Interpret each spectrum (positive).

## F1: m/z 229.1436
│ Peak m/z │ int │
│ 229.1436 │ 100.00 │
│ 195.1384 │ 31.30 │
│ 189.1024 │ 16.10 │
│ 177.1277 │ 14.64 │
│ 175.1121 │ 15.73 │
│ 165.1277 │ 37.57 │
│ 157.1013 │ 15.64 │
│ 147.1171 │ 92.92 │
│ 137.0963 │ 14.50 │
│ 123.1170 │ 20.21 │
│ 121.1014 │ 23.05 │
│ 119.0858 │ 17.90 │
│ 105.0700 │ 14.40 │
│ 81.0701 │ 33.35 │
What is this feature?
Level 3: C12H20O4 | [M+H]+ | FA 12:2;O2 or isomer. (fatty acid). RT 221 s.
Assigned peaks: 229.1436 = precursor | 175.1121 = C12H15O+ (3 H2O lost) | 165.1277 = C11H17O+ (CH2O2 + H2O lost) | 157.1013 = C12H13+ (H8O4 lost) | 147.1171 = C11H15+ (CH6O4 lost) | 123.1170 = C9H15+ | 121.1014 = C9H13+ | 119.0858 = C9H11+ | 105.0700 = C8H9+ | 81.0701 = C6H9+

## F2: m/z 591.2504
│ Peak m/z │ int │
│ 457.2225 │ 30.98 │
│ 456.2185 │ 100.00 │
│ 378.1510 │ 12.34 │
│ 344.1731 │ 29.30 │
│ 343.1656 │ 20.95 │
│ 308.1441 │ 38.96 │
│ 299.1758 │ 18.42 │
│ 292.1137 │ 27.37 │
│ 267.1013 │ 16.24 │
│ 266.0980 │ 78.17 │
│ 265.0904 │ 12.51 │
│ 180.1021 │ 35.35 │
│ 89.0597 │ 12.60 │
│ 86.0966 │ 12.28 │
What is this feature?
Likely formula C33H35FN2O7 ([M+H]+, ion C33H36FN2O7+). Likely class: Pyrroles. RT 223 s.
Assigned peaks: 378.1510 = C23H21FNO3+ | 344.1731 = C19H24N2O4+• | 292.1137 = C19H15FNO+ | 266.0980 = C17H13FNO+ | 265.0904 = C17H12FNO+• | 180.1021 = C10H14NO2+ | 86.0966 = C5H12N+

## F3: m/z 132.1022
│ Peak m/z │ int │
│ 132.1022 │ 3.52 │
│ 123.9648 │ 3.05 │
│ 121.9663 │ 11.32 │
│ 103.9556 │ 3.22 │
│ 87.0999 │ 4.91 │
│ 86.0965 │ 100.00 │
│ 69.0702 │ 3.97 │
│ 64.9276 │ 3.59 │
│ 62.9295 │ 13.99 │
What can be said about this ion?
Likely formula C6H13NO2 ([M+H]+, ion C6H14NO2+). Likely class: Carboxylic acids and derivatives. RT 225 s.
Structure candidates for C6H13NO2 [M+H]+, most likely first: Leucine, CC(C)CC(N)C(=O)O (0.34) | Isoleucine, CCC(C)C(N)C(=O)O (0.13) | not listed (0.53)
Assigned peaks: 132.1022 = precursor | 86.0965 = C5H12N+ (CH2O2 lost)

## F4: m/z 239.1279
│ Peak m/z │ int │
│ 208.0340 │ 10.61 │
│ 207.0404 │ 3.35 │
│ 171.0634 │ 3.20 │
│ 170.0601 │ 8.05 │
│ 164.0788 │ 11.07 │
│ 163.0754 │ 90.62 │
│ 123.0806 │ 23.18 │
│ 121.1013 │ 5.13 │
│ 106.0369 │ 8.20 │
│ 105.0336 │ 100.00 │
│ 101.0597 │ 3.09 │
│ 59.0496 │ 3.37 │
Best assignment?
Likely formula C13H18O4 ([M+H]+, ion C13H19O4+). RT 227 s.
Structure candidates for C13H18O4 [M+H]+, most likely first: 2-[2-(2-methoxyethoxy)ethoxy]-1-phenylethanone, COCCOCCOCC(=O)c1ccccc1 (0.14) | 1-(2-hydroxypropoxy)propan-2-yl benzoate, CC(O)COCC(C)OC(=O)c1ccccc1 (0.09) | not listed (0.77)
Assigned peaks: 163.0754 = C10H11O2+ (C3H8O2 lost) | 123.0806 = C8H11O+ | 121.1013 = C9H13+ | 105.0336 = C7H5O+

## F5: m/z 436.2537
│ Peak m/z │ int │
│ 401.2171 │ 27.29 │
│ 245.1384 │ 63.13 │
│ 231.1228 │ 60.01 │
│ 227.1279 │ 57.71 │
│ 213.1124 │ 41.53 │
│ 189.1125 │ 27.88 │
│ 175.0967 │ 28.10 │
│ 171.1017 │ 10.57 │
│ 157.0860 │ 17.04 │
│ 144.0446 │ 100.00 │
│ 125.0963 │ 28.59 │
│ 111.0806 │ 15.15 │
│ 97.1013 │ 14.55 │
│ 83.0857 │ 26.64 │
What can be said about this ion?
The ion is C20H38NO9+. Likely class: Glycerolipids. RT 229 s.
Assigned peaks: 401.2171 = C20H33O8+ (H2O + NH3 lost) | 245.1384 = C12H21O5+ | 231.1228 = C11H19O5+ | 227.1279 = C12H19O4+ | 213.1124 = C11H17O4+ | 189.1125 = C9H17O4+ | 175.0967 = C8H15O4+ | 171.1017 = C9H15O3+ | 157.0860 = C8H13O3+ | 125.0963 = C8H13O+ | 111.0806 = C7H11O+ | 97.1013 = C7H13+ | 83.0857 = C6H11+

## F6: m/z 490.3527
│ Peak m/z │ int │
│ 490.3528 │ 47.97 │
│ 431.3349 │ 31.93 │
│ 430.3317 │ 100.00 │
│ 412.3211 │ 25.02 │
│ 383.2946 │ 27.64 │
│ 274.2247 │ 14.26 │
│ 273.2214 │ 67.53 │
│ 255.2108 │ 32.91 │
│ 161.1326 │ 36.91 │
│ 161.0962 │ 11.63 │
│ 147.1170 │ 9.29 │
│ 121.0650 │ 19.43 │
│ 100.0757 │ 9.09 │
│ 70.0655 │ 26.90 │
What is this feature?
The ion is C29H48NO5+. Likely class: Steroids and steroid derivatives. RT 230 s.
Assigned peaks: 490.3528 = precursor | 430.3317 = C27H44NO3+ (C2H4O2 lost) | 412.3211 = C27H42NO2+ (C2H6O3 lost) | 383.2946 = C26H39O2+ | 273.2214 = C19H29O+ | 255.2108 = C19H27+ | 161.1326 = C12H17+ | 161.0962 = C11H13O+ | 147.1170 = C11H15+ | 121.0650 = C8H9O+ | 100.0757 = C5H10NO+ | 70.0655 = C4H8N+

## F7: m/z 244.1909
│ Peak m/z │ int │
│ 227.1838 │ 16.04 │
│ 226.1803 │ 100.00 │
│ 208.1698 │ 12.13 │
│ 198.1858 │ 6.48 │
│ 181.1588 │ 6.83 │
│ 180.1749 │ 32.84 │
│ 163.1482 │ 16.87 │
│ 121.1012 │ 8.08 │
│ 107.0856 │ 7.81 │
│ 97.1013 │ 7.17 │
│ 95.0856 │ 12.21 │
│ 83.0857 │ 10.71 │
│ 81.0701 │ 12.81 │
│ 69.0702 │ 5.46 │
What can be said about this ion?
Likely formula C13H25NO3 ([M+H]+, ion C13H26NO3+). Likely class: Fatty Acyls. RT 230 s.
Structure candidates for C13H25NO3 [M+H]+, most likely first: 13-amino-13-oxotridecanoic acid, NC(=O)CCCCCCCCCCCC(=O)O (in silico) (0.21) | not listed (0.79)
Assigned peaks: 226.1803 = C13H24NO2+ (H2O lost) | 208.1698 = C13H22NO+ (2 H2O lost) | 198.1858 = C12H24NO+ (CH2O2 lost) | 181.1588 = C12H21O+ (CH5NO2 lost) | 180.1749 = C12H22N+ (CH2O2 + H2O lost) | 163.1482 = C12H19+ (CH7NO3 lost) | 121.1012 = C9H13+ | 107.0856 = C8H11+ | 97.1013 = C7H13+ | 95.0856 = C7H11+ | 83.0857 = C6H11+ | 81.0701 = C6H9+ | 69.0702 = C5H9+

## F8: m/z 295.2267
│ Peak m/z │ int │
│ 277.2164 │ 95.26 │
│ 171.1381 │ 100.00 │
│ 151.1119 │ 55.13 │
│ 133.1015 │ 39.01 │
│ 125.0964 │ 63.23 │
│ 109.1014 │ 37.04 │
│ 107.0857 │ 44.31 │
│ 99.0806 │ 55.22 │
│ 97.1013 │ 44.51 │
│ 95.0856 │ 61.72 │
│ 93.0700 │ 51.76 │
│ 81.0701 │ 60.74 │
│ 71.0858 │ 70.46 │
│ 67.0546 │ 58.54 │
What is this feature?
The ion is C18H31O3+. RT 232 s.
Assigned peaks: 277.2164 = C18H29O2+ (H2O lost) | 171.1381 = C10H19O2+ | 151.1119 = C10H15O+ | 133.1015 = C10H13+ | 125.0964 = C8H13O+ | 109.1014 = C8H13+ | 107.0857 = C8H11+ | 99.0806 = C6H11O+ | 97.1013 = C7H13+ | 95.0856 = C7H11+ | 93.0700 = C7H9+ | 81.0701 = C6H9+ | 71.0858 = C5H11+ | 67.0546 = C5H7+

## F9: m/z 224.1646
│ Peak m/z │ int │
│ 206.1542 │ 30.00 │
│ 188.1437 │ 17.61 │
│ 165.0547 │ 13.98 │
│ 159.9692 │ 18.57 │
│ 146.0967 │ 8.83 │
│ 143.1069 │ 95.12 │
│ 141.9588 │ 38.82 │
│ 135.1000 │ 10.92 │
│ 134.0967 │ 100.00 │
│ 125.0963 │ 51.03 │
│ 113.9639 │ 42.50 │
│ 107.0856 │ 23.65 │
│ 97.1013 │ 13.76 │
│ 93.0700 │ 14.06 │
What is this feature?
The ion is C13H22NO2+. RT 232 s.
Assigned peaks: 206.1542 = C13H20NO+ (H2O lost) | 188.1437 = C13H18N+ (2 H2O lost) | 146.0967 = C10H12N+ (C3H10O2 lost) | 143.1069 = C8H15O2+ (C5H7N lost) | 134.0967 = C9H12N+ (C4H10O2 lost) | 125.0963 = C8H13O+ (C5H9NO lost) | 107.0856 = C8H11+ | 97.1013 = C7H13+ | 93.0700 = C7H9+

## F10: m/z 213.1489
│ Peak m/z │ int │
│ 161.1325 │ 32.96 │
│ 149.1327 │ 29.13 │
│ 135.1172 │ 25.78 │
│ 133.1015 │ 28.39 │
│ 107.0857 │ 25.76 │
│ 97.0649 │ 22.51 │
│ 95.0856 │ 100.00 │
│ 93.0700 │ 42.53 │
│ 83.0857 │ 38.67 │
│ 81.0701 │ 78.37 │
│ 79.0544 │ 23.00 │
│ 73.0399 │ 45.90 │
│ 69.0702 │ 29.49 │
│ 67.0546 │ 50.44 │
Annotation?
The ion is C12H21O3+. RT 233 s.
Assigned peaks: 149.1327 = C11H17+ (CH2O2 + H2O lost) | 135.1172 = C10H15+ (C2H6O3 lost) | 133.1015 = C10H13+ (C2H8O3 lost) | 107.0857 = C8H11+ | 97.0649 = C6H9O+ | 95.0856 = C7H11+ | 93.0700 = C7H9+ | 83.0857 = C6H11+ | 81.0701 = C6H9+ | 79.0544 = C6H7+ | 69.0702 = C5H9+ | 67.0546 = C5H7+

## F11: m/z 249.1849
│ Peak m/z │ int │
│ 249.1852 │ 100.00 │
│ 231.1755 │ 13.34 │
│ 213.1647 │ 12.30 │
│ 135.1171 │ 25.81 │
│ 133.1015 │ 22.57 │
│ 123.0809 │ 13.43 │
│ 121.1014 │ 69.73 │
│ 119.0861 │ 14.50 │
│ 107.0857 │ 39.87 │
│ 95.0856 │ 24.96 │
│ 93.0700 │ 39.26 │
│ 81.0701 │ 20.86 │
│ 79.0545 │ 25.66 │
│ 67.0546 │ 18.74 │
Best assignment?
The ion is C16H25O2+. RT 236 s.
Assigned peaks: 249.1852 = precursor | 231.1755 = C16H23O+ (H2O lost) | 213.1647 = C16H21+ (2 H2O lost) | 135.1171 = C10H15+ | 133.1015 = C10H13+ | 123.0809 = C8H11O+ | 121.1014 = C9H13+ | 119.0861 = C9H11+ | 107.0857 = C8H11+ | 95.0856 = C7H11+ | 93.0700 = C7H9+ | 81.0701 = C6H9+ | 79.0545 = C6H7+ | 67.0546 = C5H7+

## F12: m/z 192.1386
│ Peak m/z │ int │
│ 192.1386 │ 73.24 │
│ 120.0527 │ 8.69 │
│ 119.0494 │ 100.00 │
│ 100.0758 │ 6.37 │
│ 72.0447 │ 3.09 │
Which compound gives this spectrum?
The ion is C12H18NO+. Likely class: Benzene and substituted derivatives. RT 240 s.
Assigned peaks: 192.1386 = precursor | 119.0494 = C8H7O+ (C4H11N lost) | 100.0758 = C5H10NO+ (C7H8 lost)

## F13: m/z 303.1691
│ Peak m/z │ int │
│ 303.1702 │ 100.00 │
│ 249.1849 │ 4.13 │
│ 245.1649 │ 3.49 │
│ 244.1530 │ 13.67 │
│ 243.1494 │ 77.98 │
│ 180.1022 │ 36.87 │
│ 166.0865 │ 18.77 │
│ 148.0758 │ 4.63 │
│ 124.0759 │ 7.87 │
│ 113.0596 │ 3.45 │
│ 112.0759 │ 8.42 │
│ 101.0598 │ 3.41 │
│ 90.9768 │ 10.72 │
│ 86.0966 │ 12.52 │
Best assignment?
Likely formula C17H22N2O3 ([M+H]+, ion C17H23N2O3+). Likely class: Tetrapyrroles and derivatives. RT 240 s.
Structure candidates for C17H22N2O3 [M+H]+, most likely first: CCC1=C(C)C(=O)NC1=Cc1[nH]c(C)c(CCC(=O)O)c1C (0.15) | not listed (0.85)
Assigned peaks: 303.1702 = precursor | 245.1649 = C15H21N2O+ (C2H2O2 lost) | 243.1494 = C15H19N2O+ (C2H4O2 lost) | 180.1022 = C10H14NO2+ | 166.0865 = C9H12NO2+ | 148.0758 = C9H10NO+ | 124.0759 = C7H10NO+ | 113.0596 = C6H9O2+ | 112.0759 = C6H10NO+ | 101.0598 = C5H9O2+ | 86.0966 = C5H12N+

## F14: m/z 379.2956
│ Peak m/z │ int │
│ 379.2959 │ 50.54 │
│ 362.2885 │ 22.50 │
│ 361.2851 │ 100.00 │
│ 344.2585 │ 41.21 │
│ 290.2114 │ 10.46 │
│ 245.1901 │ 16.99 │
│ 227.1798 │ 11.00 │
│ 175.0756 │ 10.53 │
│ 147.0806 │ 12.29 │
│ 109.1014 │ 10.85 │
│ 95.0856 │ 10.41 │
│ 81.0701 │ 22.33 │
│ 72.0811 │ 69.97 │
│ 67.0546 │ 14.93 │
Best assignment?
Likely formula C22H38N2O3 ([M+H]+, ion C22H39N2O3+). RT 241 s.
Assigned peaks: 379.2959 = precursor | 361.2851 = C22H37N2O2+ (H2O lost) | 344.2585 = C22H34NO2+ (H2O + NH3 lost) | 290.2114 = C18H28NO2+ (C4H11NO lost) | 245.1901 = C17H25O+ | 175.0756 = C11H11O2+ | 147.0806 = C10H11O+ | 109.1014 = C8H13+ | 95.0856 = C7H11+ | 81.0701 = C6H9+ | 72.0811 = C4H10N+ | 67.0546 = C5H7+

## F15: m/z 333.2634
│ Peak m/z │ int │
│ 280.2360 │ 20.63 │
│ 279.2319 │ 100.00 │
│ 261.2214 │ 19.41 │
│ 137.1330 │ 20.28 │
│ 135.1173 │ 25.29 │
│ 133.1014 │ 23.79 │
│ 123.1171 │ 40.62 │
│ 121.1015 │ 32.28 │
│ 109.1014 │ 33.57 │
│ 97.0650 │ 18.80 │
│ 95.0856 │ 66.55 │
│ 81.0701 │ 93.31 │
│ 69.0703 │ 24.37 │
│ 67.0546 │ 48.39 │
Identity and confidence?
Likely formula C18H36O5 ([M+H]+, ion C18H37O5+). Likely class: Fatty Acyls. RT 241 s.
Structure candidates for C18H36O5 [M+H]+, most likely first: CCCCCC(O)C(O)CC(O)CCCCCCCCC(=O)O (in silico) (0.05) | 9,10,13-trihydroxystearic acid, CCCCCC(O)CCC(O)C(O)CCCCCCCC(=O)O (0.04) | 9,12,13-trihydroxyoctadecanoic acid, CCCCCC(O)C(O)CCC(O)CCCCCCCC(=O)O (in silico) (0.03) | not listed (0.88)
Assigned peaks: 279.2319 = C18H31O2+ (3 H2O lost) | 261.2214 = C18H29O+ (H8O4 lost) | 137.1330 = C10H17+ | 135.1173 = C10H15+ | 133.1014 = C10H13+ | 123.1171 = C9H15+ | 121.1015 = C9H13+ | 109.1014 = C8H13+ | 97.0650 = C6H9O+ | 95.0856 = C7H11+ | 81.0701 = C6H9+ | 69.0703 = C5H9+ | 67.0546 = C5H7+

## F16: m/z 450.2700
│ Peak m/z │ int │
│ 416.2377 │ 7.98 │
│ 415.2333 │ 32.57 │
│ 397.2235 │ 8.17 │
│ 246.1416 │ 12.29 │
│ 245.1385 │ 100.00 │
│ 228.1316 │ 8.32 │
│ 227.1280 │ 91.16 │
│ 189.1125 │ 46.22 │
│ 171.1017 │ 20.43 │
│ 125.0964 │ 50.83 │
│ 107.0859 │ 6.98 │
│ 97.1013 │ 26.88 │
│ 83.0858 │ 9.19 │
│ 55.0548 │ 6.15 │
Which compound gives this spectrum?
Tentative composition C21H40NO9+. RT 242 s.
Assigned peaks: 415.2333 = C21H35O8+ (H2O + NH3 lost) | 397.2235 = C21H33O7+ (2 H2O + NH3 lost) | 245.1385 = C12H21O5+ | 227.1280 = C12H19O4+ | 189.1125 = C9H17O4+ | 171.1017 = C9H15O3+ | 125.0964 = C8H13O+ | 107.0859 = C8H11+ | 97.1013 = C7H13+ | 83.0858 = C6H11+ | 55.0548 = C4H7+

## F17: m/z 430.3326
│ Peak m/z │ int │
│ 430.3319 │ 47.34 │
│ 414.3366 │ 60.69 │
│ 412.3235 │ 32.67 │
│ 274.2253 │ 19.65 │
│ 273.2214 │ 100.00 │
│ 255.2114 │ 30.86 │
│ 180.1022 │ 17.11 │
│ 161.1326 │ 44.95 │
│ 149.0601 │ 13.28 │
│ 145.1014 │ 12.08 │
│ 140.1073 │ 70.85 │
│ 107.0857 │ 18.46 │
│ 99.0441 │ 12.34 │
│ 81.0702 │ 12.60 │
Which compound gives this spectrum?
The ion is C27H44NO3+. Likely class: Steroids and steroid derivatives. RT 242 s.
Assigned peaks: 430.3319 = precursor | 273.2214 = C19H29O+ | 255.2114 = C19H27+ | 180.1022 = C10H14NO2+ | 161.1326 = C12H17+ | 149.0601 = C9H9O2+ | 145.1014 = C11H13+ | 140.1073 = C8H14NO+ | 107.0857 = C8H11+ | 99.0441 = C5H7O2+ | 81.0702 = C6H9+

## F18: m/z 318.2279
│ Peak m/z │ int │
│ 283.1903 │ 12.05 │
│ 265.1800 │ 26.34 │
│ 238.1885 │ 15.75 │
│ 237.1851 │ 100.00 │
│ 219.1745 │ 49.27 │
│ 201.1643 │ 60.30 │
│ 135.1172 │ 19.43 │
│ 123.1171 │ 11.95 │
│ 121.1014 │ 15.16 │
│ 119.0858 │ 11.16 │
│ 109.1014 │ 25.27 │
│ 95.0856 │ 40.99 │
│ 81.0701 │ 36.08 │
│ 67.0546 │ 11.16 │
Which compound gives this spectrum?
Likely formula C16H28O5 ([M+NH4]+, ion C16H32NO5+). RT 244 s.
Assigned peaks: 283.1903 = C16H27O4+ (H2O + NH3 lost) | 265.1800 = C16H25O3+ (2 H2O + NH3 lost) | 237.1851 = C15H25O2+ (CH7NO3 lost) | 219.1745 = C15H23O+ (CH9NO4 lost) | 201.1643 = C15H21+ | 135.1172 = C10H15+ | 123.1171 = C9H15+ | 121.1014 = C9H13+ | 119.0858 = C9H11+ | 109.1014 = C8H13+ | 95.0856 = C7H11+ | 81.0701 = C6H9+ | 67.0546 = C5H7+

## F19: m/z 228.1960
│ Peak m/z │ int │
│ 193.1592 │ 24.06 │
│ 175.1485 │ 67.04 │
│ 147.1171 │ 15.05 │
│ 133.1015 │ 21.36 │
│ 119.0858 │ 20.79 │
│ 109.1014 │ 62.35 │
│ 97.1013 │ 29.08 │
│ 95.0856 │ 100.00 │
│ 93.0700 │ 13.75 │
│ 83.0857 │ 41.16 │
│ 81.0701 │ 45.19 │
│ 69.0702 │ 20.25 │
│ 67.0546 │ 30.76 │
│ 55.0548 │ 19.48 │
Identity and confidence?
The ion is C13H26NO2+. Likely class: Fatty Acyls. RT 245 s.
Assigned peaks: 193.1592 = C13H21O+ (H2O + NH3 lost) | 175.1485 = C13H19+ (2 H2O + NH3 lost) | 147.1171 = C11H15+ (C2H11NO2 lost) | 133.1015 = C10H13+ (C3H13NO2 lost) | 119.0858 = C9H11+ | 109.1014 = C8H13+ | 97.1013 = C7H13+ | 95.0856 = C7H11+ | 93.0700 = C7H9+ | 83.0857 = C6H11+ | 81.0701 = C6H9+ | 69.0702 = C5H9+ | 67.0546 = C5H7+ | 55.0548 = C4H7+

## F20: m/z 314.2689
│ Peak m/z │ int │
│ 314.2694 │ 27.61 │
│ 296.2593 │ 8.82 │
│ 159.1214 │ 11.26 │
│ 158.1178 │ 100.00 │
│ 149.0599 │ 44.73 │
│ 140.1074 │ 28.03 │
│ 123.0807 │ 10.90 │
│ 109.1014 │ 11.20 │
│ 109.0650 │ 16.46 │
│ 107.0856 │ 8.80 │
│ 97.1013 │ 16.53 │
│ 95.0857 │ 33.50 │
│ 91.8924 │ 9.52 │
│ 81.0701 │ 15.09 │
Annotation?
Likely formula C18H35NO3 ([M+H]+, ion C18H36NO3+). RT 248 s.
Assigned peaks: 314.2694 = precursor | 296.2593 = C18H34NO2+ (H2O lost) | 158.1178 = C8H16NO2+ | 140.1074 = C8H14NO+ | 123.0807 = C8H11O+ | 109.1014 = C8H13+ | 109.0650 = C7H9O+ | 107.0856 = C8H11+ | 97.1013 = C7H13+ | 95.0857 = C7H11+ | 81.0701 = C6H9+

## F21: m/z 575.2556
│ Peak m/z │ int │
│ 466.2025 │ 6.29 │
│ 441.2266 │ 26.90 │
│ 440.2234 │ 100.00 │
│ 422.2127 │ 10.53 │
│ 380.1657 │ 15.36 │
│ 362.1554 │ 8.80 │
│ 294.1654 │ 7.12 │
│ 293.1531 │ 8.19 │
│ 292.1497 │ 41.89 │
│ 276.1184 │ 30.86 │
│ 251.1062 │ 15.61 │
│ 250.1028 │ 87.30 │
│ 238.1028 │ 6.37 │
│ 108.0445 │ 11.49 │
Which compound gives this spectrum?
C33H35FN2O6, [M+H]+: para-Hydroxyatorvastatin or an isomer (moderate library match). c1cc(F)ccc1-c1c(-c2ccccc2)c(C(=O)Nc2ccc(O)cc2)c(C(C)C)n1CCC(O)CC(O)CC(=O)O Could also be ortho-Hydroxyatorvastatin (CC(C)c1c(C(=O)Nc2ccccc2O)c(-c2ccccc2)c(-c2ccc(F)cc2)n1CCC(O)CC(O)CC(=O)O). RT 250 s.
Assigned peaks: 294.1654 = C20H21FN+ | 292.1497 = C20H19FN+ | 276.1184 = C19H15FN+ | 250.1028 = C17H13FN+ | 238.1028 = C16H13FN+ | 108.0445 = C6H6NO+

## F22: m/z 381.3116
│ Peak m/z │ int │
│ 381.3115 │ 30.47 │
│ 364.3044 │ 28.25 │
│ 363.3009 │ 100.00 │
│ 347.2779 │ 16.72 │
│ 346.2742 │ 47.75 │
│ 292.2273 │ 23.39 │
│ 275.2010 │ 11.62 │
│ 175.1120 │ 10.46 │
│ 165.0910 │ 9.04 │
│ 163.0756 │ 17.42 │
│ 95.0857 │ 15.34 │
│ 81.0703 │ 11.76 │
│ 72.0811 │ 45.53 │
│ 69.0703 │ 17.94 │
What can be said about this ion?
Likely formula C22H40N2O3 ([M+H]+, ion C22H41N2O3+). RT 254 s.
Assigned peaks: 381.3115 = precursor | 363.3009 = C22H39N2O2+ (H2O lost) | 346.2742 = C22H36NO2+ (H2O + NH3 lost) | 292.2273 = C18H30NO2+ (C4H11NO lost) | 175.1120 = C12H15O+ | 165.0910 = C10H13O2+ | 163.0756 = C10H11O2+ | 95.0857 = C7H11+ | 81.0703 = C6H9+ | 72.0811 = C4H10N+ | 69.0703 = C5H9+

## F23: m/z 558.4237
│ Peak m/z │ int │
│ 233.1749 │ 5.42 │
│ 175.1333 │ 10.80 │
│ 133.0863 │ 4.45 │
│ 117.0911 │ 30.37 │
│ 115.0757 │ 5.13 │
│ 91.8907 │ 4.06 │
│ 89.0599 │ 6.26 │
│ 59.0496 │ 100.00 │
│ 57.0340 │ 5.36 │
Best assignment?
[M+NH4]+ of C27H56O10: PPG (9), CC(O)COC(C)COC(C)COC(C)COC(C)COC(C)COC(C)COC(C)COC(C)CO. Likely class: Organooxygen compounds. RT 254 s.
Structure candidates for C27H56O10 [M+NH4]+, most likely first: PPG (9), CC(O)COC(C)COC(C)COC(C)COC(C)COC(C)COC(C)COC(C)COC(C)CO (0.95) | not listed (0.05)
Assigned peaks: 233.1749 = C12H25O4+ | 175.1333 = C9H19O3+ | 133.0863 = C6H13O3+ | 117.0911 = C6H13O2+ | 115.0757 = C6H11O2+ | 89.0599 = C4H9O2+ (*COC(C)CO) | 59.0496 = C3H7O+ | 57.0340 = C3H5O+

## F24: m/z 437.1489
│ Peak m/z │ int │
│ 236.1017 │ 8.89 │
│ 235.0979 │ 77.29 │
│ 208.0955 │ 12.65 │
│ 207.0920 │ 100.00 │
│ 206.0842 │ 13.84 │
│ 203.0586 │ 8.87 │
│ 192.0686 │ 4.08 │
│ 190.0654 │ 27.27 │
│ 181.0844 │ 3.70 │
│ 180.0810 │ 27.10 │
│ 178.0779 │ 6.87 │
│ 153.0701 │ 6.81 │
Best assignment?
[M+H]+ of Losartan carboxylic acid (C22H21ClN6O2); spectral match. CCCCc1nc(Cl)c(C(=O)O)n1Cc1ccc(-c2ccccc2-c2nn[nH]n2)cc1 Regioisomers cannot be ruled out by MS2. (Benzenoids > Benzene and substituted derivatives). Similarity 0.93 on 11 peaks. RT 259 s.
Assigned peaks: 235.0979 = C14H11N4+ (*Cc1ccc(-c2ccccc2-c2nn[nH]n2)cc1) | 207.0920 = C14H11N2+ | 206.0842 = C14H10N2+• | 203.0586 = C8H12ClN2O2+ (*n1c(CCCC)nc(Cl)c1C(=O)O) | 190.0654 = C14H8N+ | 180.0810 = C13H10N+ | 153.0701 = C12H9+

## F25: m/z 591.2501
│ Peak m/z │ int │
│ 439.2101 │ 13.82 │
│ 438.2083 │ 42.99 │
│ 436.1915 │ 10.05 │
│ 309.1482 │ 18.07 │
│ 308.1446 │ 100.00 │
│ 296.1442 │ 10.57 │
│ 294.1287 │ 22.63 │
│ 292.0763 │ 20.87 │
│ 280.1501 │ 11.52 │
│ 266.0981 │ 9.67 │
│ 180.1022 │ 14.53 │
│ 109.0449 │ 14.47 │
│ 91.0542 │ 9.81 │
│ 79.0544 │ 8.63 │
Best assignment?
Likely formula C33H35FN2O7 ([M+H]+, ion C33H36FN2O7+). RT 261 s.
Assigned peaks: 280.1501 = C19H19FN+ | 266.0981 = C17H13FNO+ | 180.1022 = C10H14NO2+ | 109.0449 = C7H6F+ | 91.0542 = C7H7+ | 79.0544 = C6H7+

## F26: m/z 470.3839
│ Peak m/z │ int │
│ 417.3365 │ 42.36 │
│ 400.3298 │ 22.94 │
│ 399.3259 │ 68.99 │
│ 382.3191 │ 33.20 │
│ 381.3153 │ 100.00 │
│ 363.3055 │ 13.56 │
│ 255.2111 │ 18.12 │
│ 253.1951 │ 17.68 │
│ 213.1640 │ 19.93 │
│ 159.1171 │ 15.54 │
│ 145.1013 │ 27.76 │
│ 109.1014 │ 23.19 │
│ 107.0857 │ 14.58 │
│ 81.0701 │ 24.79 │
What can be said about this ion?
Likely formula C27H48O5 ([M+NH4]+, ion C27H52NO5+). Likely class: Steroids and steroid derivatives. RT 262 s.
Structure candidates for C27H48O5 [M+NH4]+, most likely first: 5beta-Bufol, CC(CCCC(C)(O)CO)C1CCC2C3C(O)CC4CC(O)CCC4(C)C3CC(O)C12C (0.14) | 5b-Cholestane-3a,7a,12a,24,25-pentol, CC(CCC(O)C(C)(C)O)C1CCC2C3C(O)CC4CC(O)CCC4(C)C3CC(O)C12C (0.08) | 5b-Cholestane-3a,7a,12a,23R,25-pentol, CC(CC(O)CC(C)(C)O)C1CCC2C3C(O)CC4CC(O)CCC4(C)C3CC(O)C12C (0.05) | 5beta-cholestane-3alpha,7alpha,12alpha,24,26-pentol, CC(CO)C(O)CCC(C)C1CCC2C3C(O)CC4CC(O)CCC4(C)C3CC(O)C12C (0.04) | not listed (0.69)
Assigned peaks: 417.3365 = C27H45O3+ (2 H2O + NH3 lost) | 399.3259 = C27H43O2+ (H9NO3 lost) | 381.3153 = C27H41O+ (H11NO4 lost) | 255.2111 = C19H27+ | 253.1951 = C19H25+ | 213.1640 = C16H21+ | 159.1171 = C12H15+ | 145.1013 = C11H13+ | 109.1014 = C8H13+ | 107.0857 = C8H11+ | 81.0701 = C6H9+

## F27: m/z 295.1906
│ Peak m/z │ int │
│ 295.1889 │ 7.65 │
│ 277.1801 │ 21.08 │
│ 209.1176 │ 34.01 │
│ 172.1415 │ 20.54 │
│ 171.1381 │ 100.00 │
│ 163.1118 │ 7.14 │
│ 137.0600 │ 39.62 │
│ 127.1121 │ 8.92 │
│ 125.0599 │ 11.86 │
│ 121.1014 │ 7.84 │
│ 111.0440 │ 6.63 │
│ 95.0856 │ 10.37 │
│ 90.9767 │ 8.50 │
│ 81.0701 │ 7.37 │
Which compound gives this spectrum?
The ion is C17H27O4+. RT 264 s.
Assigned peaks: 295.1889 = precursor | 277.1801 = C17H25O3+ (H2O lost) | 209.1176 = C12H17O3+ (C5H10O lost) | 171.1381 = C10H19O2+ | 163.1118 = C11H15O+ | 137.0600 = C8H9O2+ | 127.1121 = C8H15O+ | 125.0599 = C7H9O2+ | 121.1014 = C9H13+ | 111.0440 = C6H7O2+ | 95.0856 = C7H11+ | 81.0701 = C6H9+

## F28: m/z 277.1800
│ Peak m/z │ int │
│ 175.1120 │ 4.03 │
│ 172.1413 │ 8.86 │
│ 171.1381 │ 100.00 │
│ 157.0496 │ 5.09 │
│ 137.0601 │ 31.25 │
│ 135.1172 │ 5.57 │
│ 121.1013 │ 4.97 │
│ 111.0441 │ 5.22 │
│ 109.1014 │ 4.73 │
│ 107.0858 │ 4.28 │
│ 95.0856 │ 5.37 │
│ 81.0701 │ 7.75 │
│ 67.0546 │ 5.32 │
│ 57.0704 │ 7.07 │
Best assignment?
The ion is C17H25O3+. RT 264 s.
Structure candidates for C17H24O3 [M+H]+, most likely first: shogaol, CCCCCC=CC(=O)CCc1ccc(O)c(OC)c1 (0.17) | not listed (0.83)
Assigned peaks: 175.1120 = C12H15O+ | 171.1381 = C10H19O2+ | 137.0601 = C8H9O2+ | 135.1172 = C10H15+ | 121.1013 = C9H13+ | 111.0441 = C6H7O2+ | 109.1014 = C8H13+ | 107.0858 = C8H11+ | 95.0856 = C7H11+ | 81.0701 = C6H9+ | 67.0546 = C5H7+ | 57.0704 = C4H9+

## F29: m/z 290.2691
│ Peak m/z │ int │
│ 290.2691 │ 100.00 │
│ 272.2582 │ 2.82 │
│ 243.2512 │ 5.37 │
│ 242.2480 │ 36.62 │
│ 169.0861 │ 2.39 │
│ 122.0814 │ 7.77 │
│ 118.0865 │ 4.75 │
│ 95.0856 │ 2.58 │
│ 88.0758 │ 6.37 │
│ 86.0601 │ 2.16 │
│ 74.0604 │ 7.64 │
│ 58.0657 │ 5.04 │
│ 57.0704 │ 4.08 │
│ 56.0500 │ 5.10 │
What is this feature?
The ion is C16H36NO3+. Likely class: Organonitrogen compounds. RT 265 s.
Assigned peaks: 290.2691 = precursor | 272.2582 = C16H34NO2+ (H2O lost) | 242.2480 = C15H32NO+ (CH4O2 lost) | 122.0814 = C4H12NO3+ | 118.0865 = C5H12NO2+ | 95.0856 = C7H11+ | 88.0758 = C4H10NO+ | 86.0601 = C4H8NO+ | 74.0604 = C3H8NO+ | 58.0657 = C3H8N+ | 57.0704 = C4H9+ | 56.0500 = C3H6N+

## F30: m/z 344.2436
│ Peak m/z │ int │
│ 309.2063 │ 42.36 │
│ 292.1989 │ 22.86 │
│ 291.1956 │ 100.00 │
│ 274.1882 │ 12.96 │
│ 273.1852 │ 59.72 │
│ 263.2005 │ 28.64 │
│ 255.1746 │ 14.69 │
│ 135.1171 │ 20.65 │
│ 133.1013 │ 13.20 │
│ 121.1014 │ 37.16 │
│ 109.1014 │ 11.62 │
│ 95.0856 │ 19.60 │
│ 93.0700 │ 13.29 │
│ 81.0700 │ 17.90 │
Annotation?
Likely formula C18H30O5 ([M+NH4]+, ion C18H34NO5+). RT 267 s.
Assigned peaks: 309.2063 = C18H29O4+ (H2O + NH3 lost) | 291.1956 = C18H27O3+ (2 H2O + NH3 lost) | 273.1852 = C18H25O2+ (H9NO3 lost) | 263.2005 = C17H27O2+ (CH7NO3 lost) | 255.1746 = C18H23O+ (H11NO4 lost) | 135.1171 = C10H15+ | 133.1013 = C10H13+ | 121.1014 = C9H13+ | 109.1014 = C8H13+ | 95.0856 = C7H11+ | 93.0700 = C7H9+ | 81.0700 = C6H9+

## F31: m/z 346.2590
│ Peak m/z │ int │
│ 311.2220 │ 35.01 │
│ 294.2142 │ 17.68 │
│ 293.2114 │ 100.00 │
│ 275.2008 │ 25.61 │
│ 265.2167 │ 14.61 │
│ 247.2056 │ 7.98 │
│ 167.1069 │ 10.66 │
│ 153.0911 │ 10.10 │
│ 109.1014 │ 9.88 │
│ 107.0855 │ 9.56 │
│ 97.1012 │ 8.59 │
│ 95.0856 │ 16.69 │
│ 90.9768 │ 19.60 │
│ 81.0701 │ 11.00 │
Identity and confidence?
Likely formula C18H32O5 ([M+NH4]+, ion C18H36NO5+). Likely class: Fatty Acyls. RT 272 s.
Assigned peaks: 311.2220 = C18H31O4+ (H2O + NH3 lost) | 293.2114 = C18H29O3+ (2 H2O + NH3 lost) | 275.2008 = C18H27O2+ (H9NO3 lost) | 265.2167 = C17H29O2+ (CH7NO3 lost) | 247.2056 = C17H27O+ (CH9NO4 lost) | 167.1069 = C10H15O2+ | 153.0911 = C9H13O2+ | 109.1014 = C8H13+ | 107.0855 = C8H11+ | 97.1012 = C7H13+ | 95.0856 = C7H11+ | 81.0701 = C6H9+

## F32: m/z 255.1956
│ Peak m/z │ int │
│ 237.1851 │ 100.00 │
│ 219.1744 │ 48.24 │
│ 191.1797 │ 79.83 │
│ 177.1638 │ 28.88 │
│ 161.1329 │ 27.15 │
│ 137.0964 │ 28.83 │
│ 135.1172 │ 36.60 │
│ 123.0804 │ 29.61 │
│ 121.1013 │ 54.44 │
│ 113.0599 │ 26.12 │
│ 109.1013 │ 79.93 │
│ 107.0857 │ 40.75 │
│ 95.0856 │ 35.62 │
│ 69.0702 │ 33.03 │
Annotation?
The ion is C15H27O3+. RT 275 s.
Assigned peaks: 237.1851 = C15H25O2+ (H2O lost) | 219.1744 = C15H23O+ (2 H2O lost) | 191.1797 = C14H23+ (CH2O2 + H2O lost) | 177.1638 = C13H21+ (C2H6O3 lost) | 161.1329 = C12H17+ (C3H10O3 lost) | 137.0964 = C9H13O+ | 135.1172 = C10H15+ | 123.0804 = C8H11O+ | 121.1013 = C9H13+ | 113.0599 = C6H9O2+ | 109.1013 = C8H13+ | 107.0857 = C8H11+ | 95.0856 = C7H11+ | 69.0702 = C5H9+

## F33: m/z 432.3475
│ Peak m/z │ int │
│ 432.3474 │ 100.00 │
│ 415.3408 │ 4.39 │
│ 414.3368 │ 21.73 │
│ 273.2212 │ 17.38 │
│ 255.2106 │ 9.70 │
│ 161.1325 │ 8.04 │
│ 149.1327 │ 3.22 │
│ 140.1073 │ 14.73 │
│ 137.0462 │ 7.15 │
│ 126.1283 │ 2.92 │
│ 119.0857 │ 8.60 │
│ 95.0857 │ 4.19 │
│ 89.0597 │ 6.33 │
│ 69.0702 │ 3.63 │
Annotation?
Likely formula C27H45NO3 ([M+H]+, ion C27H46NO3+). Likely class: Steroids and steroid derivatives. RT 277 s.
Assigned peaks: 432.3474 = precursor | 414.3368 = C27H44NO2+ (H2O lost) | 273.2212 = C19H29O+ | 255.2106 = C19H27+ | 161.1325 = C12H17+ | 149.1327 = C11H17+ | 140.1073 = C8H14NO+ | 126.1283 = C8H16N+ | 119.0857 = C9H11+ | 95.0857 = C7H11+ | 69.0702 = C5H9+

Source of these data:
Source: Homo sapiens
Instrument: Q Exactive
Study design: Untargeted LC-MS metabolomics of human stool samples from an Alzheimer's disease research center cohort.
Material: stool
Dataset: U19 Stanford ADRC Samples
Repository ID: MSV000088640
